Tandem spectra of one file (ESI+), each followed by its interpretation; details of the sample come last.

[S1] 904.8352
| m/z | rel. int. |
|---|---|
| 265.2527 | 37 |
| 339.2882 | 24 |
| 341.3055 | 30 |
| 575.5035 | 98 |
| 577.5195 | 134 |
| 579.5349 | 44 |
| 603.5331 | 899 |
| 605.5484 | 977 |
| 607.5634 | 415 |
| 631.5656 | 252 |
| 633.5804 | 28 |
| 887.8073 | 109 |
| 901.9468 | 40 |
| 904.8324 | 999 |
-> triacylglycerol; TG 54:2; C57H106O6; [M+NH4]+. Retention time: 10.8 min.
Fragment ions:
575.5035 = C37H67O4+
577.5195 = C37H69O4+
579.5349 = C37H71O4+
603.5331 = C39H71O4+
605.5484 = C39H73O4+
607.5634 = C39H75O4+
631.5656 = C41H75O4+
887.8073 = C57H107O6+ loss of NH3
904.8324 = precursor

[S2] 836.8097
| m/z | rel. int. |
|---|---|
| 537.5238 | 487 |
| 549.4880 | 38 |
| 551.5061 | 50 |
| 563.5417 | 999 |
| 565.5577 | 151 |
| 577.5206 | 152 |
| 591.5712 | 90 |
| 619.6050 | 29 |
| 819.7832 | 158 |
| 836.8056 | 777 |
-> Best ion formula, uncertain: C53H106NO5+. Retention time: 10.9 min.
Fragment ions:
537.5238 = C35H69O3+
551.5061 = C35H67O4+
563.5417 = C37H71O3+
565.5577 = C37H73O3+
591.5712 = C39H75O3+
819.7832 = C53H103O5+ loss of NH3
836.8056 = precursor

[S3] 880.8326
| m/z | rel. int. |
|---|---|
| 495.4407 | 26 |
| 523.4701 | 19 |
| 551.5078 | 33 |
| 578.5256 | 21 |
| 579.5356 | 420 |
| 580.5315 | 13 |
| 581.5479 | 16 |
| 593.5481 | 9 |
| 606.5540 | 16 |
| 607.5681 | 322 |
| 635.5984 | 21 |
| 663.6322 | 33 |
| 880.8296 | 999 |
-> Level 3: TG 52:0 | C55H106O6 | [M+NH4]+. Sum composition; the individual chains are not resolved. Retention time: 11.0 min.
Fragment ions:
495.4407 = C31H59O4+
523.4701 = C33H63O4+
579.5356 = C37H71O4+
607.5681 = C39H75O4+
635.5984 = C41H79O4+
663.6322 = C43H83O4+
880.8296 = precursor

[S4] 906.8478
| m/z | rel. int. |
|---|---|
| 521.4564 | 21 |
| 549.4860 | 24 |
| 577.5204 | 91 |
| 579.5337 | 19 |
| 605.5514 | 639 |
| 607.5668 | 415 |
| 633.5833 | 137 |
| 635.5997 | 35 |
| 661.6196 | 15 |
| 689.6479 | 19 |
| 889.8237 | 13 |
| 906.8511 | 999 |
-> Lipid: TG 54:1 (C57H108O6, [M+NH4]+). Retention time: 11.0 min.
Fragment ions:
577.5204 = C37H69O4+
605.5514 = C39H73O4+
607.5668 = C39H75O4+
633.5833 = C41H77O4+
635.5997 = C41H79O4+
906.8511 = precursor

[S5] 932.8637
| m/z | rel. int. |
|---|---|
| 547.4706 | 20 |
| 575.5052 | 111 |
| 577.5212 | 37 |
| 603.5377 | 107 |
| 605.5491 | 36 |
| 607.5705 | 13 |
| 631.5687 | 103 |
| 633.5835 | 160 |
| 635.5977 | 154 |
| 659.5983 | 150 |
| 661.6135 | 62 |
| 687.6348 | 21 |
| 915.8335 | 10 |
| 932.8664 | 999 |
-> [M+NH4]+ of TG 56:2, C59H110O6 (rule-based lipid annotation). Only the total of carbons and double bonds is known. Retention time: 11.1 min.
Fragment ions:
547.4706 = C35H63O4+
575.5052 = C37H67O4+
577.5212 = C37H69O4+
603.5377 = C39H71O4+
605.5491 = C39H73O4+
631.5687 = C41H75O4+
633.5835 = C41H77O4+
635.5977 = C41H79O4+
659.5983 = C43H79O4+
661.6135 = C43H81O4+
915.8335 = C59H111O6+ loss of NH3
932.8664 = precursor

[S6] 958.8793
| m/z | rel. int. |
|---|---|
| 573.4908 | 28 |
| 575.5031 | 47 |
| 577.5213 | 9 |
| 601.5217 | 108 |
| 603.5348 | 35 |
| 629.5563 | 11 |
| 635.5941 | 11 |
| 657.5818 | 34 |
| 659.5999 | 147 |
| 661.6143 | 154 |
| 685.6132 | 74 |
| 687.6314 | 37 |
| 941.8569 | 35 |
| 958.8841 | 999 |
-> triacylglycerol; TG 58:3; C61H112O6; [M+NH4]+. Sum composition; the individual chains are not resolved. Retention time: 11.1 min.
Fragment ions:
573.4908 = C37H65O4+
575.5031 = C37H67O4+
577.5213 = C37H69O4+
601.5217 = C39H69O4+
603.5348 = C39H71O4+
635.5941 = C41H79O4+
657.5818 = C43H77O4+
659.5999 = C43H79O4+
661.6143 = C43H81O4+
685.6132 = C45H81O4+
687.6314 = C45H83O4+
941.8569 = C61H113O6+ loss of NH3
958.8841 = precursor

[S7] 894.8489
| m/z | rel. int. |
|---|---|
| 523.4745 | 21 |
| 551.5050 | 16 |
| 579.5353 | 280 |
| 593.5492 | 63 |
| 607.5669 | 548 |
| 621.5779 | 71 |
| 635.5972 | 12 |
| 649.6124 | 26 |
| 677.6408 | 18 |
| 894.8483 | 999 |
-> triacylglycerol; TG 53:0; C56H108O6; [M+NH4]+. Retention time: 11.1 min.
Fragment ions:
579.5353 = C37H71O4+
593.5492 = C38H73O4+
607.5669 = C39H75O4+
649.6124 = C42H81O4+
894.8483 = precursor

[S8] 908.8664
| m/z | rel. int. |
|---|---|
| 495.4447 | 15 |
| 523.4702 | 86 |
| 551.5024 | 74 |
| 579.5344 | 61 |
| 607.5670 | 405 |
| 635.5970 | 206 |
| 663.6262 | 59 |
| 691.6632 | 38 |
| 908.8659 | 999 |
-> [M+NH4]+ of TG 54:0, C57H110O6 (rule-based lipid annotation). Only the total of carbons and double bonds is known. Retention time: 11.2 min.
Fragment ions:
523.4702 = C33H63O4+
551.5024 = C35H67O4+
579.5344 = C37H71O4+
607.5670 = C39H75O4+
635.5970 = C41H79O4+
663.6262 = C43H83O4+
691.6632 = C45H87O4+
908.8659 = precursor

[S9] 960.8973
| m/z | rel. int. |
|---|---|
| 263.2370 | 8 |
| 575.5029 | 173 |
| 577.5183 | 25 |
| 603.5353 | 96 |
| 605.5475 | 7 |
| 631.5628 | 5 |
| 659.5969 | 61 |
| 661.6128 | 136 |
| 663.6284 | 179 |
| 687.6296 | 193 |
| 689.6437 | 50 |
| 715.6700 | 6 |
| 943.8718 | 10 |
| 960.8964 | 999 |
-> Level 3: TG 58:2 | C61H114O6 | [M+NH4]+. Only the total of carbons and double bonds is known. Retention time: 11.3 min.
Fragment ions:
575.5029 = C37H67O4+
577.5183 = C37H69O4+
603.5353 = C39H71O4+
659.5969 = C43H79O4+
661.6128 = C43H81O4+
663.6284 = C43H83O4+
687.6296 = C45H83O4+
689.6437 = C45H85O4+
943.8718 = C61H115O6+ loss of NH3
960.8964 = precursor

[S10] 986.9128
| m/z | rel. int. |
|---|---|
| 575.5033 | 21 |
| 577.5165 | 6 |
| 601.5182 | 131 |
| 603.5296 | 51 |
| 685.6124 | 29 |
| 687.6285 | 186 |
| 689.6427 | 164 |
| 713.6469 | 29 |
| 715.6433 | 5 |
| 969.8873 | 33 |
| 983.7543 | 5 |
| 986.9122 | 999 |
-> Level 3: TG 60:3 | C63H116O6 | [M+NH4]+. Retention time: 11.3 min.
Fragment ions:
575.5033 = C37H67O4+
601.5182 = C39H69O4+
685.6124 = C45H81O4+
687.6285 = C45H83O4+
689.6427 = C45H85O4+
713.6469 = C47H85O4+
969.8873 = C63H117O6+ loss of NH3
986.9122 = precursor

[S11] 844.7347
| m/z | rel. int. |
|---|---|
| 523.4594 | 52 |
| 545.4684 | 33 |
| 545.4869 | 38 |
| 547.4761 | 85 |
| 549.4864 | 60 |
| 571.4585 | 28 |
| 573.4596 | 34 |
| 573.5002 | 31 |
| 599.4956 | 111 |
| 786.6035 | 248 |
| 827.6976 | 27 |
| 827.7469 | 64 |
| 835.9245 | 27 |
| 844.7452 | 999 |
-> Not annotated. Retention time: 11.4 min.

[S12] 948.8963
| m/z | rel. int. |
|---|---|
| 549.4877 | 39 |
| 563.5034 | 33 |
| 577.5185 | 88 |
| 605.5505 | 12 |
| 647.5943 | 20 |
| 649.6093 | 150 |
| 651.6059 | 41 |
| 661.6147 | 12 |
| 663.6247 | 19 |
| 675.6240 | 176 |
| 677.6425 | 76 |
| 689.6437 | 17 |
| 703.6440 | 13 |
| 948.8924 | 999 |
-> [M+NH4]+ of TG 57:1, C60H114O6 (rule-based lipid annotation). Only the total of carbons and double bonds is known. Retention time: 11.4 min.
Fragment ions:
549.4877 = C35H65O4+
563.5034 = C36H67O4+
577.5185 = C37H69O4+
605.5505 = C39H73O4+
647.5943 = C42H79O4+
649.6093 = C42H81O4+
661.6147 = C43H81O4+
677.6425 = C44H85O4+
689.6437 = C45H85O4+
948.8924 = precursor

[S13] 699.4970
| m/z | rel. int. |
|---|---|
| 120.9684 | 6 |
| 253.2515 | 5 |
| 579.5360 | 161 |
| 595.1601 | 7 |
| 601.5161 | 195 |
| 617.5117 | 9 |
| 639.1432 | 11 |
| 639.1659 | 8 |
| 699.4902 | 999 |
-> Likely formula C37H73O8P ([M+Na]+, ion C37H73NaO8P+). Class: Glycerophospholipids. Confidence 0.99. Retention time: 11.5 min.
Fragment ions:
601.5161 = C37H70NaO4+ loss of H3PO4
617.5117 = C37H70NaO5+ loss of H3O3P
699.4902 = precursor

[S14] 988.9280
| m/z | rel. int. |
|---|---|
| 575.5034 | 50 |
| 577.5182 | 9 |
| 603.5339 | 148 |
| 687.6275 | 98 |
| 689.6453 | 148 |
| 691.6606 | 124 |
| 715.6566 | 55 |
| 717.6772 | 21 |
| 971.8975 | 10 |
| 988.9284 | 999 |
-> triacylglycerol; TG 60:2; C63H118O6; [M+NH4]+. Retention time: 11.5 min.
Fragment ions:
575.5034 = C37H67O4+
577.5182 = C37H69O4+
603.5339 = C39H71O4+
687.6275 = C45H83O4+
689.6453 = C45H85O4+
691.6606 = C45H87O4+
715.6566 = C47H87O4+
717.6772 = C47H89O4+
971.8975 = C63H119O6+ loss of NH3
988.9284 = precursor

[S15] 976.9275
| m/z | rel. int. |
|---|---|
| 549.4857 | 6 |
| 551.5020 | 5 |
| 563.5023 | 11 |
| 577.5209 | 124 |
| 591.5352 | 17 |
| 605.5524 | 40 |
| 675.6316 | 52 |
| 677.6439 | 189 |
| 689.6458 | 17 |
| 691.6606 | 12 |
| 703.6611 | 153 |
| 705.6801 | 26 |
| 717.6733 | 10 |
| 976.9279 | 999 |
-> triacylglycerol; TG 59:1; C62H118O6; [M+NH4]+. Sum composition; the individual chains are not resolved. Retention time: 11.6 min.
Fragment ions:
563.5023 = C36H67O4+
577.5209 = C37H69O4+
591.5352 = C38H71O4+
605.5524 = C39H73O4+
675.6316 = C44H83O4+
677.6439 = C44H85O4+
689.6458 = C45H85O4+
691.6606 = C45H87O4+
703.6611 = C46H87O4+
717.6733 = C47H89O4+
976.9279 = precursor

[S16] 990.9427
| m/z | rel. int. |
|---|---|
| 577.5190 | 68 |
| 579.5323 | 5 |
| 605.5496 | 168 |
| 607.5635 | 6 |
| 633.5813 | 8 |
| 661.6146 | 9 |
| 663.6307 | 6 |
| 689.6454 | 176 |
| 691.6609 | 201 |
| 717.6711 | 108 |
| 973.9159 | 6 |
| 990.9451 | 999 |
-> triacylglycerol; TG 60:1; C63H120O6; [M+NH4]+. Only the total of carbons and double bonds is known. Retention time: 11.7 min.
Fragment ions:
577.5190 = C37H69O4+
605.5496 = C39H73O4+
661.6146 = C43H81O4+
689.6454 = C45H85O4+
691.6609 = C45H87O4+
990.9451 = precursor

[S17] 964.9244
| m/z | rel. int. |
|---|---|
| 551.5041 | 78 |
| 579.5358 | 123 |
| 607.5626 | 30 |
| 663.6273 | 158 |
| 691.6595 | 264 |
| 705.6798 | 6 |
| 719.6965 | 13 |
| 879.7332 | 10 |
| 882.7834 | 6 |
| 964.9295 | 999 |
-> triacylglycerol; TG 58:0; C61H118O6; [M+NH4]+. Retention time: 11.8 min.
Fragment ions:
551.5041 = C35H67O4+
579.5358 = C37H71O4+
607.5626 = C39H75O4+
663.6273 = C43H83O4+
691.6595 = C45H87O4+
964.9295 = precursor

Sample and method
Sample origin: Homo sapiens
Run details: clinical group: diabetic; neuropathy: absent; material: plasma; method: reversed-phase LC-MS positive mode QTOF
Project: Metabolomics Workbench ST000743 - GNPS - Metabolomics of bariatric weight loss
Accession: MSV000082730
